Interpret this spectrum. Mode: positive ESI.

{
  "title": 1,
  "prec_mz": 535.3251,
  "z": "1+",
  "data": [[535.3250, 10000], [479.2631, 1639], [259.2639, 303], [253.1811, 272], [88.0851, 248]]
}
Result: Composition C28H48NaO8+; not identified further. Elutes at 7.6 min.
Peak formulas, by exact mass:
- 535.3250 precursor
- 479.2631 C24H40NaO8+ (C4H8 lost)
- 259.2639 C16H35O2+
- 253.1811 C15H25O3+

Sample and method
Organism or sample type: Homo sapiens
Instrument: Q Exactive
Method: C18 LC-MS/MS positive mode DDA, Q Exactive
Material: tooth crown (enamel and dentin)
Treatment: no bleaching (control)
Study: phase 3 300 human teeth samples
MassIVE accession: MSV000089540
